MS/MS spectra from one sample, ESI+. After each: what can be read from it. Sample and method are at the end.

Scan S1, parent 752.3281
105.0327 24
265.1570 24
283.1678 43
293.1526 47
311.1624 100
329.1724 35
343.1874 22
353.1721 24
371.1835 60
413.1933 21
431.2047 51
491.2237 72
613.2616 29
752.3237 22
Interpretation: C40H50NO13+; most likely C40H46O13 as [M+NH4]+. No structure assigned. RT = 4.9 min

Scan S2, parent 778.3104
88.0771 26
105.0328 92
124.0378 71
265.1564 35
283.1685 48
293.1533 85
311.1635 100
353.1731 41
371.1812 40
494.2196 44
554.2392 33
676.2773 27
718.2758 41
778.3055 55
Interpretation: C41H48NO14+; most likely C41H47NO14 as [M+H]+. No structure assigned. RT = 5.0 min.
Structure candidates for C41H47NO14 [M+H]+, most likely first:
  Kansuinin e, C=C1C(OC(C)=O)C(OC(=O)c2ccccc2)C(OC(=O)c2cccnc2)C(C)(C)C2OC2C(C)C(=O)C2(OC(C)=O)CC(C)C(OC(C)=O)C2C1OC(C)=O (0.10)
  other (0.90)

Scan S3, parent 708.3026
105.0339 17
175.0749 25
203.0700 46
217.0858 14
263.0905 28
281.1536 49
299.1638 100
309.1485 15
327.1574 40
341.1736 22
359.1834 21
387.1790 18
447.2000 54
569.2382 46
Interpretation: C38H46NO12+; most likely C38H42O12 as [M+NH4]+. No structure assigned. RT = 4.7 min

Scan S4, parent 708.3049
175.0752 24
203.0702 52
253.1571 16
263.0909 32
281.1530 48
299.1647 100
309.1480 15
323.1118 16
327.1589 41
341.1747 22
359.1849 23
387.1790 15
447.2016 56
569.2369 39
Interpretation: C38H46NO12+; most likely C38H42O12 as [M+NH4]+. No structure assigned. RT = 5.0 min

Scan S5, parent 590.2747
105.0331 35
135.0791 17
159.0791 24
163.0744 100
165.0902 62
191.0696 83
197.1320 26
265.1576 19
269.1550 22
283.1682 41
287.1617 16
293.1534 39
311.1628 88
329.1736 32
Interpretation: C34H40NO8+; most likely C34H36O8 as [M+NH4]+. No structure assigned. RT = 5.0 min

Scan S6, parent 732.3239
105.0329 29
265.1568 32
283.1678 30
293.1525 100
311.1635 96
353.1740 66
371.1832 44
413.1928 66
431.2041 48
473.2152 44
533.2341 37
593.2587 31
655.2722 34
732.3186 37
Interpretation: C37H50NO14+; most likely C37H46O14 as [M+NH4]+. No structure assigned. RT = 4.9 min

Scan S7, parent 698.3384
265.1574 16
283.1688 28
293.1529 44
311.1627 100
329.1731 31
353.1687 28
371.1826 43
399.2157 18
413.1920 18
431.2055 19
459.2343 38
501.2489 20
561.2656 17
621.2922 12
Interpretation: The ion is C34H52NO14+. RT = 5.0 min

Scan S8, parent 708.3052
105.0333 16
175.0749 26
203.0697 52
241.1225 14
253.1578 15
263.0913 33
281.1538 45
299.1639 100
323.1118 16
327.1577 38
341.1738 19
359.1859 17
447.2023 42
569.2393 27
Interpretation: C38H46NO12+; most likely C38H42O12 as [M+NH4]+. No structure assigned. RT = 5.0 min

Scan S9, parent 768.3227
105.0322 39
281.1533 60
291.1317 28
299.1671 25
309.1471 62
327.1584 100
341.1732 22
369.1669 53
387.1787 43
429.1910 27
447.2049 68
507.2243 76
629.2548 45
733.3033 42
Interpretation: The ion is C40H50NO14+. RT = 5.1 min

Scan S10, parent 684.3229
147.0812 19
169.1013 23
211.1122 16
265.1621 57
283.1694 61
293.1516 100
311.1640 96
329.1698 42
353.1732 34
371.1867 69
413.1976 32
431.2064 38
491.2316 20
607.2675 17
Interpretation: The ion is C33H50NO14+. RT = 5.0 min

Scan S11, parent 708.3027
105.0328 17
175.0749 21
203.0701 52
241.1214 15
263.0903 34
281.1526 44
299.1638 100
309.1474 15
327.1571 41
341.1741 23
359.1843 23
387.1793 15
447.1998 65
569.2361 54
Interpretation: C38H46NO12+; most likely C38H42O12 as [M+NH4]+. No structure assigned. RT = 4.8 min

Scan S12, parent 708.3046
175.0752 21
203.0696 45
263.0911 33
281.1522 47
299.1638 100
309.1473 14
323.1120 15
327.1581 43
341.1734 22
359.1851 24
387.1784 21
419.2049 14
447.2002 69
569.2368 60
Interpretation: C38H46NO12+; most likely C38H42O12 as [M+NH4]+. No structure assigned. RT = 4.9 min

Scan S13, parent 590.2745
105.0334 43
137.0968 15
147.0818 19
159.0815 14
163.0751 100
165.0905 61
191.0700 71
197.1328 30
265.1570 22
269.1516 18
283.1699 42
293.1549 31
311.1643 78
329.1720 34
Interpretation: C34H40NO8+; most likely C34H36O8 as [M+NH4]+. No structure assigned. RT = 4.8 min

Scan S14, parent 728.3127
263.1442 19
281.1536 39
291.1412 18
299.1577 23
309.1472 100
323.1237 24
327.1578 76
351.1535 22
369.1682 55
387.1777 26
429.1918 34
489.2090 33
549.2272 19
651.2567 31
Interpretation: The ion is C34H50NO16+. RT = 5.0 min

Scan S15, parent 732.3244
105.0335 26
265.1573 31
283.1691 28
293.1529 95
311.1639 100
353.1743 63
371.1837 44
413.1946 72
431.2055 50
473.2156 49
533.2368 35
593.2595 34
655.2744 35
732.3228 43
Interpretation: C37H50NO14+; most likely C37H46O14 as [M+NH4]+. No structure assigned. RT = 5.2 min

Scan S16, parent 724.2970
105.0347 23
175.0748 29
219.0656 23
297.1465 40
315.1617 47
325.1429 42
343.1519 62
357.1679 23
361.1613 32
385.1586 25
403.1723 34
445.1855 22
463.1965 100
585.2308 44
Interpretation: The ion is C38H46NO13+. RT = 4.9 min

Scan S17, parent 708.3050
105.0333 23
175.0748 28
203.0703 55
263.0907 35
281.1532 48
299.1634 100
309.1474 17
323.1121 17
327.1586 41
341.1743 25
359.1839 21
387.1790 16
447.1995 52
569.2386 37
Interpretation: C38H46NO12+; most likely C38H42O12 as [M+NH4]+. No structure assigned. RT = 5.0 min

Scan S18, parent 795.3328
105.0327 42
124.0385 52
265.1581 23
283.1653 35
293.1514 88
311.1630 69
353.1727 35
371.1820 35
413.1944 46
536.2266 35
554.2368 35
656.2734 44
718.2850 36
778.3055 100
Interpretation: C41H51N2O14+; most likely C41H47NO14 as [M+NH4]+. No structure assigned. RT = 4.8 min.
Structure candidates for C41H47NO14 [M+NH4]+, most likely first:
  Kansuinin e, C=C1C(OC(C)=O)C(OC(=O)c2ccccc2)C(OC(=O)c2cccnc2)C(C)(C)C2OC2C(C)C(=O)C2(OC(C)=O)CC(C)C(OC(C)=O)C2C1OC(C)=O (0.10)
  other (0.90)

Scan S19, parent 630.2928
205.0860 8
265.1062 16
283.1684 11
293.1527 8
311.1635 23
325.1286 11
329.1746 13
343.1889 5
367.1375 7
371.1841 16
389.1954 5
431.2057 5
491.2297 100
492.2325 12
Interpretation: C33H44NO11+; most likely C33H40O11 as [M+NH4]+. No structure assigned. RT = 5.1 min

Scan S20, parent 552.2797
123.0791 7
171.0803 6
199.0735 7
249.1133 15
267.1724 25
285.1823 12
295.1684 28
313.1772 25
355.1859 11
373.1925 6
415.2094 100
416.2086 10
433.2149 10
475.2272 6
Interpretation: C28H42NO10+; most likely C28H38O10 as [M+NH4]+. No structure assigned. RT = 4.9 min.
Structure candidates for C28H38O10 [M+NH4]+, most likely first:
  C=C1C(OC(C)=O)CC(=O)C(C)(C)C=CC(C)C(=O)C2(OC(C)=O)CC(C)C(OC(C)=O)C2C1OC(C)=O (0.12)
  CC(=O)OC1C(=O)C(C)=CC23OC2(CC(C)C3OC(C)=O)C(OC(C)=O)C(C)C(OC(C)=O)C2C1C2(C)C (0.08)
  other (0.80)

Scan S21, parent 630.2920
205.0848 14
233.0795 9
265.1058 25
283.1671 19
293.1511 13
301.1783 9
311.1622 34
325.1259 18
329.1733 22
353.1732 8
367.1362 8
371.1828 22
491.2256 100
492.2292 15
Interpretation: C33H44NO11+; most likely C33H40O11 as [M+NH4]+. No structure assigned. RT = 4.9 min

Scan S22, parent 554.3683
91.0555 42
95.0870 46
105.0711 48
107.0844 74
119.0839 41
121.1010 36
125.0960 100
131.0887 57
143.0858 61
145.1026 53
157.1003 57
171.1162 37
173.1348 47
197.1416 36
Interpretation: The ion is C30H52NO8+. RT = 4.8 min

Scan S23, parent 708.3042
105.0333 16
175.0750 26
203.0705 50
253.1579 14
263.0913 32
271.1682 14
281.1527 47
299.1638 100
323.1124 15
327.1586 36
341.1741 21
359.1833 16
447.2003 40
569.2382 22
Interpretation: C38H46NO12+; most likely C38H42O12 as [M+NH4]+. No structure assigned. RT = 5.2 min

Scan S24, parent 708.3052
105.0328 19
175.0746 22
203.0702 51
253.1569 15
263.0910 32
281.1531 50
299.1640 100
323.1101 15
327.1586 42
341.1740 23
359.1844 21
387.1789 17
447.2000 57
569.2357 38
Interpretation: C38H46NO12+; most likely C38H42O12 as [M+NH4]+. No structure assigned. RT = 5.0 min

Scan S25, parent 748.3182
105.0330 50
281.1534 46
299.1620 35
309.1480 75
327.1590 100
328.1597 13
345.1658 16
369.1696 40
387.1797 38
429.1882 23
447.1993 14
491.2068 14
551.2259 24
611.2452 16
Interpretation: C37H50NO15+; most likely C37H46O15 as [M+NH4]+. No structure assigned. RT = 5.1 min

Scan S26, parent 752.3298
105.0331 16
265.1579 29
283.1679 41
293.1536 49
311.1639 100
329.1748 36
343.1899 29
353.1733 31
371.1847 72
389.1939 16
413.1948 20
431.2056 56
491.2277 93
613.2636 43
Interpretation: C40H50NO13+; most likely C40H46O13 as [M+NH4]+. No structure assigned. RT = 5.1 min

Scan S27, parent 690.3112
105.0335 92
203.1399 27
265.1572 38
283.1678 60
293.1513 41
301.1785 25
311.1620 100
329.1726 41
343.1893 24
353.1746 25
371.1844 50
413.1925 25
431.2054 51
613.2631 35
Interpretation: C35H48NO13+; most likely C35H44O13 as [M+NH4]+. No structure assigned. RT = 5.1 min

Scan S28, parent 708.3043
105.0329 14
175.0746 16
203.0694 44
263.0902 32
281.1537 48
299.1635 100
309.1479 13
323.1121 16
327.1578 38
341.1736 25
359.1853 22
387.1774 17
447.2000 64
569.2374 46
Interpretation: C38H46NO12+; most likely C38H42O12 as [M+NH4]+. No structure assigned. RT = 5.2 min

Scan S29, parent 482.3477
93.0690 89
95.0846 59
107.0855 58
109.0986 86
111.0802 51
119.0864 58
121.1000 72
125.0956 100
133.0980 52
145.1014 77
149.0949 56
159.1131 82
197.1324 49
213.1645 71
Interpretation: The ion is C27H48NO6+. RT = 4.7 min

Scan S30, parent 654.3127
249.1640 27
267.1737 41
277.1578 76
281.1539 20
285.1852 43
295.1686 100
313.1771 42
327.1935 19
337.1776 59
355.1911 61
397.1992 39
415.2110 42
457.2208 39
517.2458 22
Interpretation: The ion is C32H48NO13+. RT = 5.0 min

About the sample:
Sample origin: Euphorbia cyparissias
Instrument: Maxis II q-TOF
Study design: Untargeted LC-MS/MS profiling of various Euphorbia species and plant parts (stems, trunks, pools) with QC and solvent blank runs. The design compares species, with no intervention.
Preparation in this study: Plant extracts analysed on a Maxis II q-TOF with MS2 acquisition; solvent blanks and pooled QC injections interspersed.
Project: Various plant parts
